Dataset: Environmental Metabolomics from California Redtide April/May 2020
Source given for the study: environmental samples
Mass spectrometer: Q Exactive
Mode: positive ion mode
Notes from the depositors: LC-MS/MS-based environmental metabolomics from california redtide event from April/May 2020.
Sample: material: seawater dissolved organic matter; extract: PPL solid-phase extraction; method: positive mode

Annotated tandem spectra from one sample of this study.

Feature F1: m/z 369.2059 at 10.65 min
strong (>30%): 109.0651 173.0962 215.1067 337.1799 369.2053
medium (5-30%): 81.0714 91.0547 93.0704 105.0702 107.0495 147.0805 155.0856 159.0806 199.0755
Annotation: Composition C23H29O4+; not identified further.
Fragment ions: m/z 91.0547 C7H7+ | m/z 93.0704 C7H9+ | m/z 105.0702 C8H9+ | m/z 107.0495 C7H7O+ | m/z 109.0651 C7H9O+ | m/z 147.0805 C10H11O+ | m/z 155.0856 C12H11+ | m/z 159.0806 C11H11O+ | m/z 173.0962 C12H13O+ | m/z 199.0755 C13H11O2+ | m/z 215.1067 C14H15O2+ | m/z 337.1799 C22H25O3+ loss of CH4O | m/z 369.2053 C23H29O4+ precursor

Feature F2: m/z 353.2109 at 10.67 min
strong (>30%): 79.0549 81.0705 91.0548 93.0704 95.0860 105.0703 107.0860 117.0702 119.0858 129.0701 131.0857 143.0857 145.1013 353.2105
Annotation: Composition C23H29O3+; not identified further.
Fragment ions: m/z 79.0549 C6H7+ | m/z 81.0705 C6H9+ | m/z 91.0548 C7H7+ | m/z 93.0704 C7H9+ | m/z 95.0860 C7H11+ | m/z 105.0703 C8H9+ | m/z 107.0860 C8H11+ | m/z 117.0702 C9H9+ | m/z 119.0858 C9H11+ | m/z 129.0701 C10H9+ | m/z 131.0857 C10H11+ | m/z 143.0857 C11H11+ | m/z 145.1013 C11H13+ | m/z 353.2105 C23H29O3+ precursor

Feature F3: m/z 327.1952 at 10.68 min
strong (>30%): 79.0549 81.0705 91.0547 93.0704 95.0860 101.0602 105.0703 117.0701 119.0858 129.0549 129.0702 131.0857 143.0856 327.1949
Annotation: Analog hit: Exemestane | C=C1CC2C(CCC3(C)C(=O)CCC23)C2(C)C=CC(=O)C=C12 | [M+H]+ | delta +30.0106 | +CH2O. (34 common, 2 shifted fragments) Formula C21H26O3, [M+H]+. The link is tentative.
Fragment ions: m/z 79.0549 C6H7+ | m/z 81.0705 C6H9+ | m/z 91.0547 C7H7+ | m/z 93.0704 C7H9+ | m/z 95.0860 C7H11+ | m/z 105.0703 C8H9+ | m/z 117.0701 C9H9+ | m/z 119.0858 C9H11+ | m/z 129.0702 C10H9+ | m/z 131.0857 C10H11+ | m/z 143.0856 C11H11+ | m/z 327.1949 C21H27O3+ precursor

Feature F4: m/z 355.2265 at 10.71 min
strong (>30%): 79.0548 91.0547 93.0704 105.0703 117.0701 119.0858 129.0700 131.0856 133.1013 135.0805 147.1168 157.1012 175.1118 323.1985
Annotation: Composition C23H31O3+; not identified further.
Fragment ions: m/z 79.0548 C6H7+ | m/z 91.0547 C7H7+ | m/z 93.0704 C7H9+ | m/z 105.0703 C8H9+ | m/z 117.0701 C9H9+ | m/z 119.0858 C9H11+ | m/z 129.0700 C10H9+ | m/z 131.0856 C10H11+ | m/z 133.1013 C10H13+ | m/z 135.0805 C9H11O+ | m/z 147.1168 C11H15+ | m/z 157.1012 C12H13+ | m/z 175.1118 C12H15O+

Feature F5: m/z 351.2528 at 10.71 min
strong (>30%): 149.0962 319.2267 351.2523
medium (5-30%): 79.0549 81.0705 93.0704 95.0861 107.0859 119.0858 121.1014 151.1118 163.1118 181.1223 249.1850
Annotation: Ion C21H35O4+, likely [M+H]+ of C21H34O4; structure open.
Fragment ions: m/z 79.0549 C6H7+ | m/z 81.0705 C6H9+ | m/z 93.0704 C7H9+ | m/z 95.0861 C7H11+ | m/z 107.0859 C8H11+ | m/z 119.0858 C9H11+ | m/z 121.1014 C9H13+ | m/z 149.0962 C10H13O+ | m/z 151.1118 C10H15O+ | m/z 163.1118 C11H15O+ | m/z 181.1223 C11H17O2+ | m/z 249.1850 C16H25O2+ | m/z 319.2267 C20H31O3+ loss of CH4O | m/z 351.2523 C21H35O4+ precursor

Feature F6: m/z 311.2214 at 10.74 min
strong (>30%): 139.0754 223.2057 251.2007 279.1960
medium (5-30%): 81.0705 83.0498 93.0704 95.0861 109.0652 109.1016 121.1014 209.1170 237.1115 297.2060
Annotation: Composition C18H31O4+; not identified further.
Fragment ions: m/z 81.0705 C6H9+ | m/z 83.0498 C5H7O+ | m/z 93.0704 C7H9+ | m/z 95.0861 C7H11+ | m/z 109.0652 C7H9O+ | m/z 109.1016 C8H13+ | m/z 121.1014 C9H13+ | m/z 139.0754 C8H11O2+ | m/z 209.1170 C12H17O3+ | m/z 223.2057 C15H27O+ loss of C3H4O3 | m/z 251.2007 C16H27O2+ loss of C2H4O2 | m/z 279.1960 C17H27O3+ loss of CH4O | m/z 297.2060 C17H29O4+ loss of CH2

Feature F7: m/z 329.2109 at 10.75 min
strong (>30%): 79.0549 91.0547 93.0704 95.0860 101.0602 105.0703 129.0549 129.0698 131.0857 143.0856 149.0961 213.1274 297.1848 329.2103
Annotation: Composition C21H29O3+; not identified further.
Fragment ions: m/z 79.0549 C6H7+ | m/z 91.0547 C7H7+ | m/z 93.0704 C7H9+ | m/z 95.0860 C7H11+ | m/z 101.0602 C5H9O2+ | m/z 105.0703 C8H9+ | m/z 129.0549 C6H9O3+ | m/z 129.0698 C10H9+ | m/z 131.0857 C10H11+ | m/z 143.0856 C11H11+ | m/z 149.0961 C10H13O+ | m/z 213.1274 C15H17O+ | m/z 297.1848 C20H25O2+ loss of CH4O | m/z 329.2103 C21H29O3+ precursor

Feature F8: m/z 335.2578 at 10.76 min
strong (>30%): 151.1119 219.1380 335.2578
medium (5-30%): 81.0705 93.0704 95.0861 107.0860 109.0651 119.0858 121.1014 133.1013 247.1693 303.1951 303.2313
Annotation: Composition C21H35O3+; not identified further.
Fragment ions: m/z 81.0705 C6H9+ | m/z 93.0704 C7H9+ | m/z 95.0861 C7H11+ | m/z 107.0860 C8H11+ | m/z 109.0651 C7H9O+ | m/z 119.0858 C9H11+ | m/z 121.1014 C9H13+ | m/z 133.1013 C10H13+ | m/z 151.1119 C10H15O+ | m/z 219.1380 C14H19O2+ | m/z 247.1693 C16H23O2+ loss of C5H12O | m/z 335.2578 C21H35O3+ precursor

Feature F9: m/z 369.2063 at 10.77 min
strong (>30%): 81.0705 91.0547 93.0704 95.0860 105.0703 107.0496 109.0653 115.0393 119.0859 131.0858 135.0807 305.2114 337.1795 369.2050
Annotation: Composition C23H29O4+; not identified further.
Fragment ions: m/z 81.0705 C6H9+ | m/z 91.0547 C7H7+ | m/z 93.0704 C7H9+ | m/z 95.0860 C7H11+ | m/z 105.0703 C8H9+ | m/z 107.0496 C7H7O+ | m/z 109.0653 C7H9O+ | m/z 115.0393 C5H7O3+ | m/z 119.0859 C9H11+ | m/z 131.0858 C10H11+ | m/z 135.0807 C9H11O+ | m/z 337.1795 C22H25O3+ loss of CH4O | m/z 369.2050 C23H29O4+ precursor

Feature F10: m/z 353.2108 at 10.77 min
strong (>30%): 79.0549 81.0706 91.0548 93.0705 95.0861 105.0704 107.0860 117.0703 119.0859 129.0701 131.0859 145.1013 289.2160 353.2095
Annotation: C20H30FO4+ fits the precursor and fragments; [M+H]+ of C20H29FO4. Structure not assigned.
Fragment ions: m/z 81.0706 C6H9+ | m/z 95.0861 C7H11+ | m/z 129.0701 C10H9+ | m/z 145.1013 C11H13+ | m/z 289.2160 C19H29O2+ loss of CHFO2 | m/z 353.2095 C20H30FO4+ precursor

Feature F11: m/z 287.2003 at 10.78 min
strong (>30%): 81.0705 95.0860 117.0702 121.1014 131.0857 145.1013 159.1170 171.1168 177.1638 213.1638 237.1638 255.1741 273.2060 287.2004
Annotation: Composition C19H27O2+; not identified further.
Fragment ions: m/z 81.0705 C6H9+ | m/z 95.0860 C7H11+ | m/z 117.0702 C9H9+ | m/z 121.1014 C9H13+ | m/z 131.0857 C10H11+ | m/z 145.1013 C11H13+ | m/z 159.1170 C12H15+ | m/z 171.1168 C13H15+ | m/z 177.1638 C13H21+ | m/z 213.1638 C16H21+ loss of C3H6O2 | m/z 237.1638 C18H21+ loss of CH6O2 | m/z 255.1741 C18H23O+ loss of CH4O | m/z 287.2004 C19H27O2+ precursor

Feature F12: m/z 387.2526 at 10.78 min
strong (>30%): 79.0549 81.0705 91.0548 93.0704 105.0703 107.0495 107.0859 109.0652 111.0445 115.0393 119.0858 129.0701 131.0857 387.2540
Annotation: Composition C24H35O4+; not identified further.
Fragment ions: m/z 79.0549 C6H7+ | m/z 81.0705 C6H9+ | m/z 91.0548 C7H7+ | m/z 93.0704 C7H9+ | m/z 105.0703 C8H9+ | m/z 107.0495 C7H7O+ | m/z 107.0859 C8H11+ | m/z 109.0652 C7H9O+ | m/z 111.0445 C6H7O2+ | m/z 115.0393 C5H7O3+ | m/z 119.0858 C9H11+ | m/z 129.0701 C10H9+ | m/z 131.0857 C10H11+ | m/z 387.2540 C24H35O4+ precursor

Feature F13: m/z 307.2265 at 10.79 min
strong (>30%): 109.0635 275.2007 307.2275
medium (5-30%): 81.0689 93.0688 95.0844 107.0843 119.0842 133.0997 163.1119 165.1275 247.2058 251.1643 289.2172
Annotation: Composition C19H31O3+; not identified further.
Fragment ions: m/z 163.1119 C11H15O+ | m/z 165.1275 C11H17O+ | m/z 247.2058 C17H27O+ loss of C2H4O2 | m/z 251.1643 C15H23O3+ loss of C4H8 | m/z 275.2007 C18H27O2+ loss of CH4O | m/z 289.2172 C19H29O2+ loss of H2O | m/z 307.2275 C19H31O3+ precursor
Chance of each structure for C19H30O3 [M+H]+: CCC=CCC1=C(CCCCCCCC(=O)OC)CCC1=O (in silico) (0.07) | CCCC=CC1=C(CCCCCCCC(=O)OC)C(=O)CC1 (0.03) | none of these (0.90)

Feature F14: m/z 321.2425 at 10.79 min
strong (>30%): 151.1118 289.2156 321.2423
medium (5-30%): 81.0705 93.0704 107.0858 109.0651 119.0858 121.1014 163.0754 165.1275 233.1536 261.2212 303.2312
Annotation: Composition C20H33O3+; not identified further.
Fragment ions: m/z 81.0705 C6H9+ | m/z 93.0704 C7H9+ | m/z 107.0858 C8H11+ | m/z 109.0651 C7H9O+ | m/z 119.0858 C9H11+ | m/z 121.1014 C9H13+ | m/z 151.1118 C10H15O+ | m/z 163.0754 C10H11O2+ | m/z 165.1275 C11H17O+ | m/z 233.1536 C15H21O2+ loss of C5H12O | m/z 261.2212 C18H29O+ loss of C2H4O2 | m/z 321.2423 C20H33O3+ precursor
Chance of each structure for C20H32O3 [M+H]+: 11-(3,4-dimethyl-5-propylfuran-2-yl)undec-10-enoic acid, CCCc1oc(C=CCCCCCCCCC(=O)O)c(C)c1C (0.14) | none of these (0.86)

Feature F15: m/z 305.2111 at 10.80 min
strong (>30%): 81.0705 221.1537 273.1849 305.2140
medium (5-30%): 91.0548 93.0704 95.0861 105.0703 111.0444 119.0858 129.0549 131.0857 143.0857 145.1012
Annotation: Composition C19H29O3+; not identified further.
Fragment ions: m/z 81.0705 C6H9+ | m/z 91.0548 C7H7+ | m/z 93.0704 C7H9+ | m/z 95.0861 C7H11+ | m/z 105.0703 C8H9+ | m/z 111.0444 C6H7O2+ | m/z 119.0858 C9H11+ | m/z 129.0549 C6H9O3+ | m/z 131.0857 C10H11+ | m/z 143.0857 C11H11+ | m/z 145.1012 C11H13+ | m/z 221.1537 C14H21O2+ loss of C5H8O | m/z 273.1849 C18H25O2+ loss of CH4O | m/z 305.2140 C19H29O3+ precursor

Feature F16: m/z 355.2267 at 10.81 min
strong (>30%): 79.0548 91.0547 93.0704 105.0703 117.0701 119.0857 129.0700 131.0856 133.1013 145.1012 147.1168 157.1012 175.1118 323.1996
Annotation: Composition C23H31O3+; not identified further.
Fragment ions: m/z 79.0548 C6H7+ | m/z 91.0547 C7H7+ | m/z 93.0704 C7H9+ | m/z 105.0703 C8H9+ | m/z 117.0701 C9H9+ | m/z 119.0857 C9H11+ | m/z 129.0700 C10H9+ | m/z 131.0856 C10H11+ | m/z 133.1013 C10H13+ | m/z 145.1012 C11H13+ | m/z 147.1168 C11H15+ | m/z 157.1012 C12H13+ | m/z 175.1118 C12H15O+

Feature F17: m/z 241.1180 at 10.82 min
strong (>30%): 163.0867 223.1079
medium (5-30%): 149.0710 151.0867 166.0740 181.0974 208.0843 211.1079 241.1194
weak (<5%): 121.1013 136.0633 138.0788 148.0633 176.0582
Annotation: Ion C11H17N2O4+, likely [M+H]+ of C11H16N2O4; structure open. Likely class: Benzene and substituted derivatives.
Fragment ions: m/z 149.0710 C8H9N2O+ loss of C3H8O3 | m/z 151.0867 C8H11N2O+ loss of C3H6O3 | m/z 163.0867 C9H11N2O+ loss of C2H6O3 | m/z 181.0974 C9H13N2O2+ loss of C2H4O2 | m/z 208.0843 C10H12N2O3+• | m/z 211.1079 C10H15N2O3+ loss of CH2O | m/z 223.1079 C11H15N2O3+ loss of H2O | m/z 241.1194 C11H17N2O4+ precursor

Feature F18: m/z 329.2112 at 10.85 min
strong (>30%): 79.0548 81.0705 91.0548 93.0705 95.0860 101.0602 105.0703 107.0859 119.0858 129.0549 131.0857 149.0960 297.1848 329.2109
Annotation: Composition C21H29O3+; not identified further.
Fragment ions: m/z 79.0548 C6H7+ | m/z 81.0705 C6H9+ | m/z 91.0548 C7H7+ | m/z 93.0705 C7H9+ | m/z 95.0860 C7H11+ | m/z 101.0602 C5H9O2+ | m/z 105.0703 C8H9+ | m/z 107.0859 C8H11+ | m/z 119.0858 C9H11+ | m/z 129.0549 C6H9O3+ | m/z 131.0857 C10H11+ | m/z 149.0960 C10H13O+ | m/z 297.1848 C20H25O2+ loss of CH4O | m/z 329.2109 C21H29O3+ precursor

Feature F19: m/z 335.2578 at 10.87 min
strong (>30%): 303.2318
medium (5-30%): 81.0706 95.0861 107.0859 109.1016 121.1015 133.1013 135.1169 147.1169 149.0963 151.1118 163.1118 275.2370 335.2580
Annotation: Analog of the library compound (C=C1CCC2C(C)(C)CCCC2(C)C1CCC(=CC(=O)OC)COC(C)=O); mass difference -42.0106, -C2H2O. (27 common, 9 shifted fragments) So [M+H]+ of C21H34O3. Probably an acetyl group removed; the site is not known. The formula is firmer than the structure.
Fragment ions: m/z 81.0706 C6H9+ | m/z 95.0861 C7H11+ | m/z 107.0859 C8H11+ | m/z 109.1016 C8H13+ | m/z 121.1015 C9H13+ | m/z 133.1013 C10H13+ | m/z 135.1169 C10H15+ | m/z 147.1169 C11H15+ | m/z 151.1118 C10H15O+ | m/z 275.2370 C19H31O+ loss of C2H4O2 | m/z 303.2318 C20H31O2+ loss of CH4O | m/z 335.2580 C21H35O3+ precursor

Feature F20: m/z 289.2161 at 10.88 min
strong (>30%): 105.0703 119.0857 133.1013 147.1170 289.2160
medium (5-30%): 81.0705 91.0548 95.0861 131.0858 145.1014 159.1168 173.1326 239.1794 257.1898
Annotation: Composition C19H29O2+; not identified further.
Fragment ions: m/z 81.0705 C6H9+ | m/z 91.0548 C7H7+ | m/z 95.0861 C7H11+ | m/z 105.0703 C8H9+ | m/z 119.0857 C9H11+ | m/z 131.0858 C10H11+ | m/z 133.1013 C10H13+ | m/z 145.1014 C11H13+ | m/z 147.1170 C11H15+ | m/z 159.1168 C12H15+ | m/z 173.1326 C13H17+ | m/z 239.1794 C18H23+ loss of CH6O2 | m/z 257.1898 C18H25O+ loss of CH4O | m/z 289.2160 C19H29O2+ precursor
